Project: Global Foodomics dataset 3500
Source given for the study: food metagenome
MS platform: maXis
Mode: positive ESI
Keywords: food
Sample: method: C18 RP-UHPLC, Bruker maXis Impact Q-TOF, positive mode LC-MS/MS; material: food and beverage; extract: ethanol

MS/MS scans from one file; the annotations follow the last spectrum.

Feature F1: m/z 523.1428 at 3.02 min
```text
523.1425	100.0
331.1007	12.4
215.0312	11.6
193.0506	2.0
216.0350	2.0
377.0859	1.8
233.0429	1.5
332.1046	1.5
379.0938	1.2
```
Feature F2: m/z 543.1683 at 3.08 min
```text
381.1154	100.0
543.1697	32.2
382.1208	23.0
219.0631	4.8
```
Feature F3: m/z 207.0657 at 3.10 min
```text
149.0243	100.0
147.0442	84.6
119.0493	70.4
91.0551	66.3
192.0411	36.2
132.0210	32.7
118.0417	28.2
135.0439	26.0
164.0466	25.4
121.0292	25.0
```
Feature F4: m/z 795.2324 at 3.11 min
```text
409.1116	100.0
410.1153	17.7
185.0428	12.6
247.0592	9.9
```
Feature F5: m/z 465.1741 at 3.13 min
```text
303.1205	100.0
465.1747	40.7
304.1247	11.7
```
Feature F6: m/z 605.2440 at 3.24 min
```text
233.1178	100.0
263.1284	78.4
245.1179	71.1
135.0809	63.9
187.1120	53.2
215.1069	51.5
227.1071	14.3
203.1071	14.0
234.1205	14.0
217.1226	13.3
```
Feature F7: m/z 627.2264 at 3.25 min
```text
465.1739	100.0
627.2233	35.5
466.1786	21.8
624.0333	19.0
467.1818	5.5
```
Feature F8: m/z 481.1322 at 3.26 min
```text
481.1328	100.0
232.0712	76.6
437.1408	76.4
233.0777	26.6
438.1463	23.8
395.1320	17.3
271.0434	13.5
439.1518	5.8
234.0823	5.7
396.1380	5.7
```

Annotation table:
F1 (523.1428): Level 2: 6-methoxy-7-[3,4,5-trihydroxy-6-[(3,4,5-trihydroxy-6-methyloxan-2-yl)oxymethyl]oxan-2-yl]oxychromen-2-one | C22H28O13 | [M+Na]+ | C1(O)C(COC2OC(C)C(O)C(O)C2O)OC(Oc2cc3oc(=O)ccc3cc2OC)C(O)C1O Regioisomers cannot be ruled out by MS2. Class: Phenylpropanoids and polyketides / Coumarins and derivatives.
Assigned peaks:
  233.0429 C10H10NaO5+
  331.1007 C12H20NaO9+
  377.0859 C16H18NaO9+
  523.1425 precursor
F2 (543.1683): C22H32NaO14+; most likely C22H32O14 as [M+Na]+. No structure assigned.
Assigned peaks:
  219.0631 C10H12NaO4+
  381.1154 C16H22NaO9+
  543.1697 precursor
F3 (207.0657): Composition C11H11O4+; not identified further. Class: Cinnamic acids and derivatives.
Assigned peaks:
  91.0551 C7H7+
  118.0417 C8H6O+•
  119.0493 C8H7O+
  121.0292 C7H5O2+
  135.0439 C8H7O2+
  147.0442 C9H7O2+
  149.0243 C8H5O3+
  164.0466 C9H8O3+•
F4 (795.2324): Composition C34H44NaO20+; not identified further.
Assigned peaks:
  185.0428 C6H10NaO5+
  247.0592 C11H12NaO5+
  409.1116 C17H22NaO10+
F5 (465.1741): C21H30NaO10+; most likely C21H30O10 as [M+Na]+. No structure assigned. Estimated probability 0.95.
Assigned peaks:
  303.1205 C15H20NaO5+
  465.1747 precursor
F6 (605.2440): Composition C27H41O15+; not identified further. Class: Prenol lipids.
Assigned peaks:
  135.0809 C9H11O+
  187.1120 C13H15O+
  203.1071 C13H15O2+
  215.1069 C14H15O2+
  217.1226 C14H17O2+
  227.1071 C15H15O2+
  233.1178 C14H17O3+
  245.1179 C15H17O3+
  263.1284 C15H19O4+
F7 (627.2264): C27H40NaO15+; most likely C27H40O15 as [M+Na]+. No structure assigned. Class: Prenol lipids. This ion alone may not settle the call. Estimated probability 0.92.
Assigned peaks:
  465.1739 C21H30NaO10+
  627.2233 precursor
F8 (481.1322): No confident match or formula.
